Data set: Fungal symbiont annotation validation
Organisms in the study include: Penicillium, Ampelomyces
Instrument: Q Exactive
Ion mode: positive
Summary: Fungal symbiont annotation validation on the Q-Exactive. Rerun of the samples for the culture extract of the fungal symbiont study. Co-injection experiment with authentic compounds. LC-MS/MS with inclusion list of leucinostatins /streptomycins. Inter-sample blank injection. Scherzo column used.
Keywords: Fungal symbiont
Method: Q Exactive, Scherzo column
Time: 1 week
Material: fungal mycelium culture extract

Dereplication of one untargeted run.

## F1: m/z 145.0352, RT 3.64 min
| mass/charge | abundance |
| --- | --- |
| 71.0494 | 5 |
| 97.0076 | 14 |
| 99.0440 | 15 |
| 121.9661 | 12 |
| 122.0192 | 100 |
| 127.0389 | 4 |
No annotation.

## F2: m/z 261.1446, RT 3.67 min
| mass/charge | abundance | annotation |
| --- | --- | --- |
| 84.0445 | 86 | C4H6NO+ |
| 86.0965 | 100 | C5H12N+ |
| 102.0549 | 19 | C4H8NO2+ |
| 127.9975 | 4 | C4H2NO4+ |
| 129.0656 | 8 | C5H9N2O2+ |
| 132.1019 | 66 | C6H14NO2+ |
| 135.9063 | 4 |  |
| 141.0654 | 8 | C6H9N2O2+ |
| 182.9279 | 5 |  |
| 197.1285 | 78 | C10H17N2O2+ loss of CH2O2 + H2O |
| 198.0163 | 4 |  |
| 225.1227 | 6 | C11H17N2O3+ loss of 2 H2O |
| 237.9091 | 5 |  |
| 243.1336 | 58 | C11H19N2O4+ loss of H2O |
C11H21N2O5+; most likely C11H20N2O5 as [M+H]+. No structure assigned. Class: Carboxylic acids and derivatives.
Candidates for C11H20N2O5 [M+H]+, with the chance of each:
- 0.43 glutamylisoleucine, CCC(C)C(NC(=O)C(N)CCC(=O)O)C(=O)O
- 0.03 Glu-Leu, CC(C)CC(NC(=O)C(N)CCC(=O)O)C(=O)O
- 0.03 gamma-Glu-Ile, CCC(C)C(NC(=O)CCC(N)C(=O)O)C(=O)O
- 0.51 something else

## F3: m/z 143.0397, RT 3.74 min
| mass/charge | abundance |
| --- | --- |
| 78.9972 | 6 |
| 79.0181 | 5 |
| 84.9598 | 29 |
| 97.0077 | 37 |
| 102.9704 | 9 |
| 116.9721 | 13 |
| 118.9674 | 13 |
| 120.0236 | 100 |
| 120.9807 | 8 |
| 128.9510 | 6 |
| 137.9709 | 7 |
Unknown.

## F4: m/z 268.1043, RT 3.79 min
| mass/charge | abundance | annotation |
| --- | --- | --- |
| 136.0617 | 100 | C5H6N5+ |
| 268.1041 | 18 | C10H14N5O4+ (precursor) |
Ion formula C10H14N5O4+; adduct and structure open.
Candidates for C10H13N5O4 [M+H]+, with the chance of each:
- 0.14 2-(hydroxymethyl)-5-(2-imino-1H-purin-9-yl)oxolane-3,4-diol, N=c1nc2c(c[nH]1)ncn2C1OC(CO)C(O)C1O
- 0.08 Adenosine, Nc1ncnc2c1ncn2C1OC(CO)C(O)C1O
- 0.08 2-(6-aminopurin-9-yl)-5-methoxyoxolane-3,4-diol, COC1OC(n2cnc3c(N)ncnc32)C(O)C1O
- 0.70 something else

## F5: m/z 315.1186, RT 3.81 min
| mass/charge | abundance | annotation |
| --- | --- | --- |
| 123.0552 | 100 | C6H7N2O+ |
| 124.0391 | 10 | C6H6NO2+ |
| 182.0421 | 7 |  |
| 255.0975 | 59 | C11H15N2O5+ loss of C2H4O2 |
| 256.0817 | 6 | C11H14NO6+ loss of C2H5NO |
| 257.0747 | 5 |  |
| 297.1076 | 14 | C13H17N2O6+ loss of H2O |
| 315.1171 | 12 | C13H19N2O7+ (precursor) |
Tentative composition C13H19N2O7+.

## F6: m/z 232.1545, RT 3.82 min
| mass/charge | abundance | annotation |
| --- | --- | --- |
| 85.0285 | 100 | C4H5O2+ |
| 173.0808 | 12 | C8H13O4+ loss of C3H9N |
| 232.1543 | 31 | C11H22NO4+ (precursor) |
Ion formula C11H22NO4+; adduct and structure open.

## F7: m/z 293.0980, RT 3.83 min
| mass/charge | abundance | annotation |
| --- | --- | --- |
| 74.0603 | 9 | C3H8NO+ |
| 86.0601 | 17 | C4H8NO+ |
| 88.0394 | 9 | C3H6NO2+ |
| 102.0550 | 7 | C4H8NO2+ |
| 114.0550 | 13 | C5H8NO2+ |
| 132.0655 | 87 | C5H10NO3+ |
| 160.0604 | 100 | C6H10NO4+ from *CCN(CC(=O)O)CC(=O)O |
| 293.0978 | 12 | C10H17N2O8+ (precursor) |
[M+H]+, C10H16N2O8, O=C(O)CN(CCN(CC(=O)O)CC(=O)O)CC(=O)O, EDTA [level 2]

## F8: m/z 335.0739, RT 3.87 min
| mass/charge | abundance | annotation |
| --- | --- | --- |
| 81.0336 | 13 | C5H5O+ |
| 98.9841 | 100 | H4O4P+ |
| 109.0284 | 17 | C6H5O2+ |
| 163.0601 | 5 | C6H11O5+ |
| 173.0209 | 21 | C3H10O6P+ |
| 261.0370 | 21 | C6H14O9P+ loss of C3H6O2 |
| 335.0737 | 9 | C9H20O11P+ (precursor) |
C9H20O11P+; most likely C9H19O11P as [M+H]+. No structure assigned. Class: Glycerophospholipids.
Candidates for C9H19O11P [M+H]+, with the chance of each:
- 0.39 Glycerylphosphoinositol, O=P(O)(OCC(O)CO)OC1C(O)C(O)C(O)C(O)C1O
- 0.04 O=P(O)(OCC(O)CO)OC1OC(CO)C(O)C(O)C1O
- 0.03 O=P(O)(OC(CO)CO)OC1C(O)C(O)C(O)C(O)C1O (in silico)
- 0.54 something else

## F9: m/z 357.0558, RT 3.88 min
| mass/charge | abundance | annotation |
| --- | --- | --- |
| 115.0365 | 3 | C3H8NaO3+ |
| 176.9923 | 61 | C3H7NaO5P+ |
| 195.0029 | 16 | C3H9NaO6P+ |
| 203.0525 | 25 | C6H12NaO6+ |
| 265.0084 | 25 | C6H11NaO8P+ loss of C3H8O3 |
| 283.0186 | 5 | C6H13NaO9P+ loss of C3H6O2 |
| 357.0558 | 100 | C9H19NaO11P+ (precursor) |
C9H19NaO11P+; most likely C9H19O11P as [M+Na]+. No structure assigned.
Candidates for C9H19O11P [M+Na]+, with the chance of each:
- 0.40 Glycerylphosphoinositol, O=P(O)(OCC(O)CO)OC1C(O)C(O)C(O)C(O)C1O
- 0.05 O=P(O)(OC(CO)CO)OC1C(O)C(O)C(O)C(O)C1O (in silico)
- 0.04 O=P(O)(OCC(O)CO)OC1OC(CO)C(O)C(O)C1O
- 0.51 something else

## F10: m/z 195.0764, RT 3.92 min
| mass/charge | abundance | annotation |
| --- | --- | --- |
| 70.0654 | 9 | C4H8N+ |
| 125.0709 | 100 | C6H9N2O+ loss of C3H2O2 |
| 135.0440 | 8 | C8H7O2+ loss of CH4N2O |
| 136.0473 | 18 |  |
| 153.0659 | 13 | C7H9N2O2+ loss of C2H2O |
| 154.9420 | 5 |  |
| 172.9521 | 23 |  |
| 190.9626 | 9 |  |
| 195.0762 | 37 | C9H11N2O3+ (precursor) |
Ion formula C9H11N2O3+; adduct and structure open.

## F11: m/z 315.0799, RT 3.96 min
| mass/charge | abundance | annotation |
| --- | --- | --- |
| 123.0553 | 86 | C6H7N2O+ |
| 124.0392 | 10 | C6H6NO2+ |
| 182.0425 | 9 | C6H9NNaO4+ |
| 255.0977 | 52 |  |
| 256.0821 | 4 |  |
| 257.0748 | 5 | C8H14N2NaO6+ loss of C2H2O2 |
| 297.1089 | 16 |  |
| 298.0910 | 4 |  |
| 315.0804 | 100 | C10H16N2NaO8+ (precursor) |
Ion formula C10H16N2NaO8+; adduct and structure open. This ion alone may not settle the call.

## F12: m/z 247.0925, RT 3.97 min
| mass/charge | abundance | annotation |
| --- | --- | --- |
| 70.0654 | 6 | C4H8N+ |
| 72.0812 | 6 | C4H10N+ |
| 74.0603 | 10 | C3H8NO+ |
| 86.0600 | 18 | C4H8NO+ |
| 86.0966 | 11 | C5H12N+ |
| 88.0393 | 19 | C3H6NO2+ |
| 102.0548 | 22 | C4H8NO2+ |
| 104.0710 | 5 | C4H10NO2+ |
| 114.0549 | 19 | C5H8NO2+ |
| 116.0707 | 13 | C5H10NO2+ |
| 132.0654 | 89 | C5H10NO3+ |
| 132.1018 | 5 | C6H14NO2+ |
| 160.0604 | 100 | C6H10NO4+ loss of C3H5NO2 |
| 188.0795 | 8 |  |
| 201.1238 | 9 |  |
| 247.0926 | 13 | C9H15N2O6+ (precursor) |
Ion formula C9H15N2O6+; adduct and structure open. Class: Carboxylic acids and derivatives.
Candidates, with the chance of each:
- 0.17 O=C(O)CN(CO)CCN(CC(=O)O)CC(=O)O as [M+H-H2O]+
- 0.06 C=[N+](CCN(CC(=O)O)CC(=O)O)CC(=O)O as [M]+
- 0.77 something else

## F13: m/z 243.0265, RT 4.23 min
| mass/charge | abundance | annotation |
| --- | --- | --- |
| 71.0494 | 5 | C4H7O+ |
| 81.0336 | 54 | C5H5O+ |
| 98.9841 | 100 | H4O4P+ |
| 99.0441 | 26 | C5H7O2+ |
| 108.1326 | 5 |  |
| 109.0284 | 43 | C6H5O2+ |
| 127.0384 | 9 | C6H7O3+ |
| 139.1859 | 5 |  |
| 149.1028 | 5 |  |
| 225.0153 | 11 | C6H10O7P+ loss of H2O |
| 243.0267 | 27 | C6H12O8P+ (precursor) |
Ion formula C6H12O8P+; adduct and structure open.
Candidates, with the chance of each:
- 0.30 Glucose 6-phosphate, O=P(O)(O)OCC1OC(O)C(O)C(O)C1O as [M+H-H2O]+
- 0.05 Inositol cyclic phosphate, O=P1(O)OC2C(O)C(O)C(O)C(O)C2O1 as [M+H]+
- 0.65 something else

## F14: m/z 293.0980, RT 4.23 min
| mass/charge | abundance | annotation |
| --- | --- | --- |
| 74.0605 | 7 | C3H8NO+ |
| 80.8932 | 5 |  |
| 86.0599 | 7 | C4H8NO+ |
| 88.0391 | 7 | C3H6NO2+ |
| 88.8616 | 5 |  |
| 102.0550 | 8 | C4H8NO2+ |
| 114.0549 | 7 | C5H8NO2+ |
| 132.0656 | 66 | C5H10NO3+ |
| 160.0604 | 100 | C6H10NO4+ from *CCN(CC(=O)O)CC(=O)O |
| 275.8813 | 7 |  |
| 293.0963 | 13 | C10H17N2O8+ (precursor) |
[M+H]+ of EDTA (C10H16N2O8); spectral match. O=C(O)CN(CCN(CC(=O)O)CC(=O)O)CC(=O)O

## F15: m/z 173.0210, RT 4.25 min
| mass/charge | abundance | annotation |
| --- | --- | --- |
| 90.9478 | 5 |  |
| 98.9842 | 100 | H4O4P+ loss of C3H6O2 |
| 122.0189 | 12 |  |
| 125.9611 | 5 |  |
| 128.1431 | 4 |  |
| 130.9660 | 5 |  |
| 131.9672 | 5 |  |
| 136.9312 | 9 |  |
| 148.9767 | 6 |  |
| 149.9606 | 4 |  |
| 149.9794 | 9 |  |
| 150.0143 | 13 |  |
| 154.9415 | 29 |  |
| 173.0223 | 5 | C3H10O6P+ (precursor) |
C3H10O6P+; most likely C3H9O6P as [M+H]+. No structure assigned.
Candidates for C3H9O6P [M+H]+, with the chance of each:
- 0.26 Glycerol 3-phosphate, O=P(O)(O)OCC(O)CO
- 0.11 Glycerol 2-phosphate, O=P(O)(O)OC(CO)CO
- 0.06 1,1-dihydroxypropan-2-yl dihydrogen phosphate, CC(OP(=O)(O)O)C(O)O
- 0.06 1,2-dihydroxypropyl dihydrogen phosphate, CC(O)C(O)OP(=O)(O)O
- 0.51 something else

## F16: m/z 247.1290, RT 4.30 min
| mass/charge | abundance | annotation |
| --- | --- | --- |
| 86.0965 | 100 | C5H12N+ |
| 88.0393 | 69 | C3H6NO2+ |
| 98.0231 | 5 | C4H4NO2+ |
| 104.1263 | 4 |  |
| 110.0238 | 12 | C5H4NO2+ |
| 113.1074 | 11 | C6H13N2+ |
| 119.1539 | 4 |  |
| 132.1019 | 75 | C6H14NO2+ |
| 141.1017 | 33 | C7H13N2O+ |
| 143.0635 | 4 |  |
| 156.1019 | 4 | C8H14NO2+ loss of C2H5NO3 |
| 166.0863 | 28 | C9H12NO2+ loss of CH7NO3 |
| 178.1363 | 5 |  |
| 183.1126 | 12 | C9H15N2O2+ loss of CH2O2 + H2O |
| 187.1074 | 15 | C8H15N2O3+ loss of C2H4O2 |
| 201.1233 | 67 | C9H17N2O3+ loss of CH2O2 |
| 212.0915 | 23 | C10H14NO4+ loss of H2O + NH3 |
| 229.1178 | 5 | C10H17N2O4+ loss of H2O |
| 247.1289 | 11 | C10H19N2O5+ (precursor) |
Formula C10H18N2O5, ion [M+H]+. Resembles aspartylleucine (CC(C)CC(NC(=O)C(N)CC(=O)O)C(=O)O) but not peak for peak; possibly an isomer. Compound class: Organic acids and derivatives > Carboxylic acids and derivatives.

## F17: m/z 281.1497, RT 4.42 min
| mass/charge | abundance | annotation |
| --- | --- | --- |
| 72.0811 | 28 | C4H10N+ valine immonium |
| 91.0543 | 11 | C7H7+ benzyl/tropylium |
| 119.0491 | 12 | C8H7O+ |
| 136.0757 | 100 | C8H10NO+ tyrosine immonium |
| 281.1491 | 4 | C14H21N2O4+ (precursor) |
Level 2: Tyrosyl-Valine | C14H20N2O4 | [M+H]+ | c1cc(CC(N)C(=O)NC(C(=O)O)C(C)C)ccc1O

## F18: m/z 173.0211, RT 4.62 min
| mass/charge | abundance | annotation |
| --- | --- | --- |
| 98.9842 | 100 | H4O4P+ loss of C3H6O2 |
| 116.0703 | 6 |  |
| 122.0195 | 10 |  |
| 150.0146 | 8 |  |
| 154.9418 | 8 |  |
C3H10O6P+; most likely C3H9O6P as [M+H]+. No structure assigned.
Candidates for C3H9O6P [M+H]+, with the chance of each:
- 0.26 Glycerol 3-phosphate, O=P(O)(O)OCC(O)CO
- 0.11 Glycerol 2-phosphate, O=P(O)(O)OC(CO)CO
- 0.06 1,1-dihydroxypropan-2-yl dihydrogen phosphate, CC(OP(=O)(O)O)C(O)O
- 0.06 1,2-dihydroxypropyl dihydrogen phosphate, CC(O)C(O)OP(=O)(O)O
- 0.51 something else

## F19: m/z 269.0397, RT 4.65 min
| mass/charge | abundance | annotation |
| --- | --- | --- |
| 78.0396 | 4 |  |
| 102.9657 | 5 |  |
| 115.0363 | 14 | C3H8NaO3+ |
| 147.1564 | 5 |  |
| 176.9922 | 73 | C3H7NaO5P+ loss of C3H8O3 |
| 195.0026 | 18 | C3H9NaO6P+ loss of C3H6O2 |
| 266.2076 | 6 |  |
| 269.0393 | 100 | C6H15NaO8P+ (precursor) |
C6H15NaO8P+; most likely C6H15O8P as [M+Na]+. No structure assigned.
Candidates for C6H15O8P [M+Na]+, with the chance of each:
- 0.51 glycero-3-phospho-(1'-glycerol), O=P(O)(OCC(O)CO)OCC(O)CO
- 0.07 bis(1,3-dihydroxypropan-2-yl) hydrogen phosphate, O=P(O)(OC(CO)CO)OC(CO)CO
- 0.04 O=P(O)(OCC(O)CO)OC(CO)CO
- 0.38 something else

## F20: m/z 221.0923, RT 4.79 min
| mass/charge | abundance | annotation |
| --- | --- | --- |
| 81.0885 | 5 |  |
| 90.9767 | 15 |  |
| 130.0654 | 33 | C9H8N+ loss of C2H5NO3 |
| 132.0441 | 23 | C8H6NO+ loss of C3H7NO2 |
| 157.0759 | 16 | C10H9N2+ loss of CH2O2 + H2O |
| 158.0601 | 68 | C10H8NO+ loss of CH5NO2 |
| 175.0866 | 100 | C10H11N2O+ loss of CH2O2 |
| 192.9113 | 6 |  |
| 196.9055 | 4 |  |
| 210.9214 | 7 |  |
| 221.0923 | 28 | C11H13N2O3+ (precursor) |
C11H13N2O3+; most likely C11H12N2O3 as [M+H]+. No structure assigned.
Candidates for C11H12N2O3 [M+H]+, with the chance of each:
- 0.50 Oxindolylalanine, NC(CC1C(=O)Nc2ccccc21)C(=O)O
- 0.04 O=C(O)C1CC2c3ccccc3NOC2N1
- 0.04 2-(3-amino-2-oxo-3,4-dihydro-1H-quinolin-4-yl)acetic acid, NC1C(=O)Nc2ccccc2C1CC(=O)O
- 0.03 O=C(O)C1CC2(O)c3ccccc3NC2N1
- 0.39 something else

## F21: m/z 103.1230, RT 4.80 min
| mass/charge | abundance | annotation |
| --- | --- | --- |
| 84.9598 | 59 |  |
| 86.0965 | 100 | C5H12N+ loss of NH3 |
| 97.0076 | 10 |  |
| 103.1230 | 13 | C5H15N2+ (precursor) |
C5H15N2+; most likely C5H14N2 as [M+H]+. No structure assigned.
Candidates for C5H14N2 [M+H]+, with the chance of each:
- 0.32 Cadaverine, NCCCCCN
- 0.06 Dimethylaminopropylamine, CN(C)CCCN
- 0.62 something else

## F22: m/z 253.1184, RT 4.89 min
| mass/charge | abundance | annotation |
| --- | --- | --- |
| 120.0808 | 100 | C8H10N+ |
| 166.0862 | 75 | C9H12NO2+ loss of C3H5NO2 |
| 207.1128 | 18 | C11H15N2O2+ loss of CH2O2 |
| 235.1079 | 6 | C12H15N2O3+ loss of H2O |
| 253.1185 | 16 | C12H17N2O4+ (precursor) |
Ser-phe, NC(CO)C(=O)NC(Cc1ccccc1)C(=O)O or a close isomer (C12H16N2O4, [M+H]+). Class: Carboxylic acids and derivatives.
Candidates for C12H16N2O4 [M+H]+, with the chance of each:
- 0.91 Ser-phe, NC(CO)C(=O)NC(Cc1ccccc1)C(=O)O
- 0.09 something else

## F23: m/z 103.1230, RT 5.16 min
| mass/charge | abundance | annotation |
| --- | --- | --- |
| 84.9598 | 52 |  |
| 85.0285 | 4 |  |
| 86.0965 | 100 | C5H12N+ loss of NH3 |
| 97.0076 | 8 |  |
| 103.1229 | 13 | C5H15N2+ (precursor) |
C5H15N2+; most likely C5H14N2 as [M+H]+. No structure assigned.
Candidates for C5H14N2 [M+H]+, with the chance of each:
- 0.32 Cadaverine, NCCCCCN
- 0.06 Dimethylaminopropylamine, CN(C)CCCN
- 0.62 something else

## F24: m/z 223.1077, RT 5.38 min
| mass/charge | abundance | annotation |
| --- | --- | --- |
| 120.0808 | 100 | C8H10N+ |
| 166.0862 | 36 | C9H12NO2+ loss of C2H3NO |
| 177.1023 | 14 | C10H13N2O+ loss of CH2O2 |
Glycyl-phenylalanine, NCC(=O)NC(Cc1ccccc1)C(=O)O or a close isomer (C11H14N2O3, [M+H]+).
Candidates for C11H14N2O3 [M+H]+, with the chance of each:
- 0.93 Glycyl-phenylalanine, NCC(=O)NC(Cc1ccccc1)C(=O)O
- 0.07 something else

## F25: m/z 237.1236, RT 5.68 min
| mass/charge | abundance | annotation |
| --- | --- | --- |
| 120.0808 | 100 | C8H10N+ |
| 166.0863 | 77 | C9H12NO2+ loss of C3H5NO |
| 183.9127 | 22 |  |
| 185.9278 | 6 |  |
| 186.9353 | 6 |  |
| 201.9220 | 18 |  |
| 203.9387 | 26 |  |
| 213.9230 | 68 |  |
| 219.9332 | 9 |  |
| 231.9345 | 8 |  |
C12H17N2O3+; most likely C12H16N2O3 as [M+H]+. No structure assigned. Class: Carboxylic acids and derivatives.
Candidates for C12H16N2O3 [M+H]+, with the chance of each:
- 0.32 Ala-phe, CC(N)C(=O)NC(Cc1ccccc1)C(=O)O
- 0.04 beta-Ala-Phe, NCCC(=O)NC(Cc1ccccc1)C(=O)O
- 0.64 something else
